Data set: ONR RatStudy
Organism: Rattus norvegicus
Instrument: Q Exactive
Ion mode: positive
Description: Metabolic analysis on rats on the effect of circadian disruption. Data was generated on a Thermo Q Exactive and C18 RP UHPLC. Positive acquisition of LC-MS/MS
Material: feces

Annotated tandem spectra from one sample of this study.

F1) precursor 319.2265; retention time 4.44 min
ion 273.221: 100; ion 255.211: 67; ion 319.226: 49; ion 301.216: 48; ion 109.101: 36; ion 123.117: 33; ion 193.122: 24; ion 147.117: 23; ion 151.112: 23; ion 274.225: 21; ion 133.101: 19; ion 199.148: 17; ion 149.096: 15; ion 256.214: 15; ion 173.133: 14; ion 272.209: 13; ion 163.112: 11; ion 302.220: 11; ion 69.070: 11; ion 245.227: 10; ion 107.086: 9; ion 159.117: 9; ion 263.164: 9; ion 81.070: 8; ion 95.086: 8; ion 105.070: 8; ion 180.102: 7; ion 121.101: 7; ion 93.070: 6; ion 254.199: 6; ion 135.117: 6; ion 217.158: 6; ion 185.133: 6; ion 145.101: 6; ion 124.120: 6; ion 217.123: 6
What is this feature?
Fragment formulas: 301.216 C20H29O2+, 273.221 C19H29O+, 255.211 C19H27+. Level 3: related to the [M+H-H2O]+ ion of 7-hydroxy-1,4a-dimethyl-9-oxo-7-propan-2-yl-2,3,4,4b,5,6,10,10a-octahydrophenanthrene-1-carboxylic acid, CC(C)C1(O)C=C2C(=O)CC3C(C)(C(=O)O)CCCC3(C)C2CC1, with +H2 (+2.0157 Da). (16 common, 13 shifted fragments) Ion formula C20H31O3+. The formula is firmer than the structure.

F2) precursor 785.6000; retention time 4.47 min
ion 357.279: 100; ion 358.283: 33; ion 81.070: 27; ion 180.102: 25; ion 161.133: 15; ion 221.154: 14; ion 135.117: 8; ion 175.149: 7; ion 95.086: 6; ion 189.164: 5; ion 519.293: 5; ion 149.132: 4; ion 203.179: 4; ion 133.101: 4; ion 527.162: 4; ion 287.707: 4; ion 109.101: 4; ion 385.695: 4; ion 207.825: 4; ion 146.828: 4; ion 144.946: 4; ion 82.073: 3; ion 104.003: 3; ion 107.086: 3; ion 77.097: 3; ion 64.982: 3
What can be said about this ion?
Composition C48H81O8+; not identified further. Likely class: Steroids and steroid derivatives.
Chance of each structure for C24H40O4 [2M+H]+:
- 0.30 Hyodeoxycholic acid, CC(CCC(=O)O)C1CCC2C3CC(O)C4CC(O)CCC4(C)C3CCC12C
- 0.12 ChenoDeoxyCholic acid, CC(CCC(=O)O)C1CCC2C3C(O)CC4CC(O)CCC4(C)C3CCC12C
- 0.04 CC(CCC(=O)O)C1CCC2C3CCC4CC(O)CCC4(C)C3C(O)CC12C
- 0.54 other

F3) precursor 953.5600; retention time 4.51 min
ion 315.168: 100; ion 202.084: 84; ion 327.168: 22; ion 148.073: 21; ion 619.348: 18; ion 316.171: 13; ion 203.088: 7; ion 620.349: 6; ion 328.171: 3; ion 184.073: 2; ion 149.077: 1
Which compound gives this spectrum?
Unassigned.

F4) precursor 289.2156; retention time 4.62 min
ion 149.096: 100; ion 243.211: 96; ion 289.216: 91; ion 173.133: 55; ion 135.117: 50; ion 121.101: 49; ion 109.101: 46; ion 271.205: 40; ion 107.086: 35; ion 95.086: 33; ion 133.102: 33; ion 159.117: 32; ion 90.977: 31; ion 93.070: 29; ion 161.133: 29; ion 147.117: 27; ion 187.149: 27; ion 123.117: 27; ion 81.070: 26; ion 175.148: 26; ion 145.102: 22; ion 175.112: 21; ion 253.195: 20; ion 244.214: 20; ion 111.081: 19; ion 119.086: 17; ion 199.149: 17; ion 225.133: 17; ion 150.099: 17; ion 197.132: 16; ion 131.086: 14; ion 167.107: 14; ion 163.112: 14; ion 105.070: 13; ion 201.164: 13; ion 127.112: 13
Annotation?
Composition C19H29O2+; not identified further.

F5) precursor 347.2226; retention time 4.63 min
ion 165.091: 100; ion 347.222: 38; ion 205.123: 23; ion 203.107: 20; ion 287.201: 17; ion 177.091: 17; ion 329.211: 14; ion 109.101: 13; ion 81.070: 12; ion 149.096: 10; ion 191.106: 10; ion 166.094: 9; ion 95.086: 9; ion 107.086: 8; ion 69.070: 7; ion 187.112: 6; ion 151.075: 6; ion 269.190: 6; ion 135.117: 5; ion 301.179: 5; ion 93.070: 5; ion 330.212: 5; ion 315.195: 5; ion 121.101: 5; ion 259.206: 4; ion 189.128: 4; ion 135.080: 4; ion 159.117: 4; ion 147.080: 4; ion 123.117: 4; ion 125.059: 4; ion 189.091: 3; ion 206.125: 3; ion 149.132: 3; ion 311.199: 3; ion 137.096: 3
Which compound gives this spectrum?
Ion C21H31O4+, likely [M+H]+ of C21H30O4; structure open. Likely class: Benzopyrans.
Chance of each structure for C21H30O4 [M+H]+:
- 0.38 7'-carboxy-alpha-tocotrienol, CC(=CCCC1(C)CCc2c(C)c(O)c(C)c(C)c2O1)CCC(=O)O
- 0.13 CCOC(=O)C(C)=CCCC1(C)CCc2c(C)c(O)c(C)c(C)c2O1
- 0.49 other

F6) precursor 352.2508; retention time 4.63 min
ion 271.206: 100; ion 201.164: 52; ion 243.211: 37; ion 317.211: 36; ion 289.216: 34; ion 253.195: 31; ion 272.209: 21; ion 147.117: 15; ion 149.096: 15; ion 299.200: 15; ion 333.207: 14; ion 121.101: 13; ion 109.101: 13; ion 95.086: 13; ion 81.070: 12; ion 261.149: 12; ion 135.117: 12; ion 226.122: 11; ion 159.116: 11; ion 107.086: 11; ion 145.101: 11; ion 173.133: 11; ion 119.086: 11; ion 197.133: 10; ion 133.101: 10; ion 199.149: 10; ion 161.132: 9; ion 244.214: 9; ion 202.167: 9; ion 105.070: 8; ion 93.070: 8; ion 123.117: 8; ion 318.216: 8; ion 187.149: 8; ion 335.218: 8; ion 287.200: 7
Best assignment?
Ion C20H34NO4+, likely [M+NH4]+ of C20H30O4; structure open.
Chance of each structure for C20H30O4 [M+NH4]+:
- 0.06 CC12CCC3(C1)C(=O)CC1C(C)(C(=O)O)CCCC1(C)C3C(O)C2
- 0.05 CC12CCOC1C1C(=O)CC3C(C)(C(=O)O)CCCC3(C)C1CC2
- 0.89 other

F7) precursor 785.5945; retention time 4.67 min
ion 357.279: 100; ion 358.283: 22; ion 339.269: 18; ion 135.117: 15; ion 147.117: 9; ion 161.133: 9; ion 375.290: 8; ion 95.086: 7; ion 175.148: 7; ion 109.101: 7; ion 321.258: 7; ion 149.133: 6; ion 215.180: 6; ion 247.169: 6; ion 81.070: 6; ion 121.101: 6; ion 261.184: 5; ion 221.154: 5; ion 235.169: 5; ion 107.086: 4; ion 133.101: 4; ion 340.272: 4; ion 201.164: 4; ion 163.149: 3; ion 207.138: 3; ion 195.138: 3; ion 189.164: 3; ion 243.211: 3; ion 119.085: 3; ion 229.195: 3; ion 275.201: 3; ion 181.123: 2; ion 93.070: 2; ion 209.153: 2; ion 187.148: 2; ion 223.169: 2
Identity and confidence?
Fragment formulas: 375.290 C24H39O3+, 357.279 C24H37O2+, 339.269 C24H35O+, 161.133 C12H17+, 147.117 C11H15+, 135.117 C10H15+. Composition C48H81O8+; not identified further. Likely class: Steroids and steroid derivatives.
Chance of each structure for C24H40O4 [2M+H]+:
- 0.30 Deoxycholic acid, CC(CCC(=O)O)C1CCC2C3CCC4CC(O)CCC4(C)C3CC(O)C12C
- 0.13 ChenoDeoxyCholic acid, CC(CCC(=O)O)C1CCC2C3C(O)CC4CC(O)CCC4(C)C3CCC12C
- 0.05 Hyodeoxycholic acid, CC(CCC(=O)O)C1CCC2C3CC(O)C4CC(O)CCC4(C)C3CCC12C
- 0.04 CC(CCC(=O)O)C1CCC2C3CCC4CC(O)CCC4(C)C3C(O)CC12C
- 0.03 1beta,3alpha-Dihydroxy-5beta-cholan-24-oic Acid, CC(CCC(=O)O)C1CCC2C3CCC4CC(O)CC(O)C4(C)C3CCC12C
- 0.45 other

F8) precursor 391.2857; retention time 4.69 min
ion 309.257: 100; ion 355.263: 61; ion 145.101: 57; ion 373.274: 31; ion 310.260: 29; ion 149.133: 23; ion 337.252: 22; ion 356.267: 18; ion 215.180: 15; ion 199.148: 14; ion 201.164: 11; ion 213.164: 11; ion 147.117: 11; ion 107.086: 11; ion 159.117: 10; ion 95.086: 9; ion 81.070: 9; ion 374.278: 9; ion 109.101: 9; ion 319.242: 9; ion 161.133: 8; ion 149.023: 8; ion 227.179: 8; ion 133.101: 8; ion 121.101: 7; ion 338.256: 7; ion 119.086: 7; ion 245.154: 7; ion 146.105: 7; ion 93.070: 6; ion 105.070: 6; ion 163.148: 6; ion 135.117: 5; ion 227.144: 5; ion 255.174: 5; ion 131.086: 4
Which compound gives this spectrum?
Main product ions: 355.263 C24H35O2+, 309.257 C23H33+. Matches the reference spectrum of 12-Ketolithocholic acid. Formula C24H38O4, ion [M+H]+, structure CC(CCC(=O)O)C1CCC2C3CCC4CC(O)CCC4(C)C3CC(=O)C12C.

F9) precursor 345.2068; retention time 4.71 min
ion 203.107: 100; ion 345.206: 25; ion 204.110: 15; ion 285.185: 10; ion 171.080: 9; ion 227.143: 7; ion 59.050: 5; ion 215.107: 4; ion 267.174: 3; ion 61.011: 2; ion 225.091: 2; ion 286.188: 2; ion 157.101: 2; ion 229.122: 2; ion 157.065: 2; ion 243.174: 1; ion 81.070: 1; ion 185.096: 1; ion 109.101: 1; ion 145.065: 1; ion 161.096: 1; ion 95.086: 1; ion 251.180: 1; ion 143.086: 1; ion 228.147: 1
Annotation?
Ion C21H29O4+, likely [M+H]+ of C21H28O4; structure open.
Chance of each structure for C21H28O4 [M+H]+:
- 0.38 Methyl 15-hydroxy-7-oxodehydroabietate, COC(=O)C1(C)CCCC2(C)c3ccc(C(C)(C)O)cc3C(=O)CC12
- 0.27 COC(=O)C1(C)CCCC2(C)c3cc(OC)c(C(C)=O)cc3CCC12
- 0.05 COC(=O)C1(C)CCCC2(C)c3cc(O)c(C(C)C)cc3C(=O)CC12
- 0.30 other

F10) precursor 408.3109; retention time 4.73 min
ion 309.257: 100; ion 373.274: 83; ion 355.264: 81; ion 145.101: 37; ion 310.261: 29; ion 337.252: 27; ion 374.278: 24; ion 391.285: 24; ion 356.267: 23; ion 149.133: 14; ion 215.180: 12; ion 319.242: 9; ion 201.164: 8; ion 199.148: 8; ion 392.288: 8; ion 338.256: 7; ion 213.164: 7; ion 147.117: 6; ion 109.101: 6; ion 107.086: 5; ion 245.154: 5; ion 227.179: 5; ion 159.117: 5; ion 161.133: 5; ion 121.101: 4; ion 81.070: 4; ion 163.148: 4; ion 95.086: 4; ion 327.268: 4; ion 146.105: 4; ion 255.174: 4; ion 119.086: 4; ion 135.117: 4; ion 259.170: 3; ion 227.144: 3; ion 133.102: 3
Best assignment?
Assigned ions: 373.274 C24H37O3+, 355.264 C24H35O2+, 309.257 C23H33+. Tentative: 12-Ketolithocholic acid (C24H38O4, [M+NH4]+), OC1CCC2(C)C(CCC3C2CC(=O)C2(C)C(C(C)CCC(=O)O)CCC32)C1, or a close isomer.

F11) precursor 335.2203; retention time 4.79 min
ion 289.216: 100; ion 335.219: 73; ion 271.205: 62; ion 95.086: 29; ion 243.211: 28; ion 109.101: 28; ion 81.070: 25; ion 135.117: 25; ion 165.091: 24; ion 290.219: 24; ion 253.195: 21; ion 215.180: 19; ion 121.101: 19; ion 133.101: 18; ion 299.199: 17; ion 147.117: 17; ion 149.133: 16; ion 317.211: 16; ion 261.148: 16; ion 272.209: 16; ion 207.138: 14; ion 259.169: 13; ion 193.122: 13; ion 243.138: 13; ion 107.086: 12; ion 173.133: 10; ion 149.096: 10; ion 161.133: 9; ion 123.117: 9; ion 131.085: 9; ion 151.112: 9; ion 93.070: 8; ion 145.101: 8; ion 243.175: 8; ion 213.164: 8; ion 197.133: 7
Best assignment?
Peaks explained: 289.216 C19H29O2+, 271.205 C19H27O+, 95.086 C7H11+. Composition C20H31O4+; not identified further.

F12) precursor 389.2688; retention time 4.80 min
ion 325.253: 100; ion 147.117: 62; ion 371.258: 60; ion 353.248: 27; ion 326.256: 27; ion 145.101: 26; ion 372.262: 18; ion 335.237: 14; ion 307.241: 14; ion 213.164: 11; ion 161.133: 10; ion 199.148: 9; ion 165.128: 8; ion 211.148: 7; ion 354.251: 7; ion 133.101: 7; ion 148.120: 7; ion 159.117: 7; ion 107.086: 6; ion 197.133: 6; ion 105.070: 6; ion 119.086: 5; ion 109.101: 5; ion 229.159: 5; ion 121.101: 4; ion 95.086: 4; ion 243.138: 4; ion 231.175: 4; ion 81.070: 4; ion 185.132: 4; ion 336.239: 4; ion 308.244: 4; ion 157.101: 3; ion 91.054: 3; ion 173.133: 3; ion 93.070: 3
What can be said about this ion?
Fragments: 325.253 C23H33O+, 147.117 C11H15+. Composition C24H37O4+; not identified further.

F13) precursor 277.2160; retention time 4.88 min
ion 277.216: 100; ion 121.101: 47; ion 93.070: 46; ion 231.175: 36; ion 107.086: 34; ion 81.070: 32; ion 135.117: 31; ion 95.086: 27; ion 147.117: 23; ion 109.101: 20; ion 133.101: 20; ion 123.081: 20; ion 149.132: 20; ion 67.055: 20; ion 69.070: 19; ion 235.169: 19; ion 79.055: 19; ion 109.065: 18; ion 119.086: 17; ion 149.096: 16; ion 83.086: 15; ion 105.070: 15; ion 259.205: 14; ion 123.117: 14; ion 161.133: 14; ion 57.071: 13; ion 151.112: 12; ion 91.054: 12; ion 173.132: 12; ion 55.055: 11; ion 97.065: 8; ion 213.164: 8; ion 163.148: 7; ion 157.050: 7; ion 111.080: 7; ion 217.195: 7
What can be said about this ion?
Composition C18H29O2+; not identified further. Likely class: Fatty Acyls.

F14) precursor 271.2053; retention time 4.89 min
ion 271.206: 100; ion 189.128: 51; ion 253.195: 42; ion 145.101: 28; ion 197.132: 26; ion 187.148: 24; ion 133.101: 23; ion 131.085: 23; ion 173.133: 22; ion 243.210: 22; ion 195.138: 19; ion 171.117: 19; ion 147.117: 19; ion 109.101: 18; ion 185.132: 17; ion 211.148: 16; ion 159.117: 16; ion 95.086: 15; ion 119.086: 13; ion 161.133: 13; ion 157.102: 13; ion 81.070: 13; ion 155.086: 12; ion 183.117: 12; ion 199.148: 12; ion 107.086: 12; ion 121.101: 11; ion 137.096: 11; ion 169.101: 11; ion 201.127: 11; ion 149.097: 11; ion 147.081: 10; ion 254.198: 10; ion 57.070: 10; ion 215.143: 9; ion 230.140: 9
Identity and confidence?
Composition C19H27O+; not identified further.

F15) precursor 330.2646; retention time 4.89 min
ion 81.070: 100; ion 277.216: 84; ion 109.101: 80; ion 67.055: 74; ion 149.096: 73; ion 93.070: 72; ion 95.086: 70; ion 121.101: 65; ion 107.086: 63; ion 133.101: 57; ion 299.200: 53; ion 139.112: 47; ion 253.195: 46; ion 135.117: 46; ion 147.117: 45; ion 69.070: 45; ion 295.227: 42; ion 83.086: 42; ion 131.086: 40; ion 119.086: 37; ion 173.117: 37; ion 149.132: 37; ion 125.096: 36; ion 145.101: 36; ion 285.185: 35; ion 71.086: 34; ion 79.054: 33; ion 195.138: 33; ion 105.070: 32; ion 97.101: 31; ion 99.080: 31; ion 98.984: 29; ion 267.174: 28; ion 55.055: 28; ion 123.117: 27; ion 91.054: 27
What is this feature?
Assigned ions: 277.216 C18H29O2+, 149.096 C10H13O+, 109.101 C8H13+, 93.070 C7H9+, 81.070 C6H9+, 67.055 C5H7+. Ion C18H36NO4+, likely [M+NH4]+ of C18H32O4; structure open.

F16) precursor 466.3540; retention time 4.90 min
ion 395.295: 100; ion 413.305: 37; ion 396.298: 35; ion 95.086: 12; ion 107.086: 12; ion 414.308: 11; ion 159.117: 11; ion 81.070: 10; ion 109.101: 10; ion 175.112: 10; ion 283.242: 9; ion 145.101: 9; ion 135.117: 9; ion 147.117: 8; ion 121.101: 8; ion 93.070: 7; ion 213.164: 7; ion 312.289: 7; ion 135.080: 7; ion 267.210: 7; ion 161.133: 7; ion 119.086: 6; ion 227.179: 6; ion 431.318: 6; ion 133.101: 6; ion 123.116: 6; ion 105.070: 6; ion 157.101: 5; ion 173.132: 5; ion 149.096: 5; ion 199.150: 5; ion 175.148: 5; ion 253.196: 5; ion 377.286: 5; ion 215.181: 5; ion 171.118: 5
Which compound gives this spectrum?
Peaks explained: 413.305 C27H41O3+, 395.295 C27H39O2+, 159.117 C12H15+, 107.086 C8H11+, 95.086 C7H11+, 81.070 C6H9+. Ion C27H48NO5+, likely [M+NH4]+ of C27H44O5; structure open.
Chance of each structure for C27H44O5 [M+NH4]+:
- 0.31 CC(=CCCC(C)C1CCC2C3C(O)CC4CC(O)CCC4(C)C3CC(O)C12C)C(=O)O
- 0.07 C=CCC1C(O)C2C(CC(O)C3(C)C(C(C)CCC(=O)O)CCC23)C2(C)CCC(O)CC12
- 0.62 other

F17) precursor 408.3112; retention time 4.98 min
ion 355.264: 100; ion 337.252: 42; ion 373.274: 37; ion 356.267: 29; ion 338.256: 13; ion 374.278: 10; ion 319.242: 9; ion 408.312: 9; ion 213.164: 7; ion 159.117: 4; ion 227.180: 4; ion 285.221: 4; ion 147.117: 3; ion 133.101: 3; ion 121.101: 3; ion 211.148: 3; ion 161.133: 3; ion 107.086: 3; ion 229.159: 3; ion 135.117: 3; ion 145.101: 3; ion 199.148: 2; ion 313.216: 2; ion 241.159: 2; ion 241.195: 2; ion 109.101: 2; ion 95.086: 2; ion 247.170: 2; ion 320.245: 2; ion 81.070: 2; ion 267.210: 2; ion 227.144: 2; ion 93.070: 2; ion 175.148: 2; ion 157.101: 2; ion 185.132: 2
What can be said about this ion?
Composition C24H42NO4+; not identified further.

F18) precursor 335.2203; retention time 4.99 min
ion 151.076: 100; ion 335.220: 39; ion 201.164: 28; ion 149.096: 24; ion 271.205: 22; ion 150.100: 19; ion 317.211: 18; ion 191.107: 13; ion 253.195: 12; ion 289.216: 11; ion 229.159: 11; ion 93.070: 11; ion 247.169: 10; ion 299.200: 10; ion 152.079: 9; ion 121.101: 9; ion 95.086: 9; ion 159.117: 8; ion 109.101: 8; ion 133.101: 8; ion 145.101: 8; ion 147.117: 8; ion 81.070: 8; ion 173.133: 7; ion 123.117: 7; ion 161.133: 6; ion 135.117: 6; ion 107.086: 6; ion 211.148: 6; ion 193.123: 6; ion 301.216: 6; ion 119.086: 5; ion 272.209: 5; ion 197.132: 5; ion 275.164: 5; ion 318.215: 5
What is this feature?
Main product ions: 317.211 C20H29O3+, 271.205 C19H27O+, 201.164 C15H21+, 191.107 C12H15O2+, 151.076 C9H11O2+, 149.096 C10H13O+. Composition C20H31O4+; not identified further.
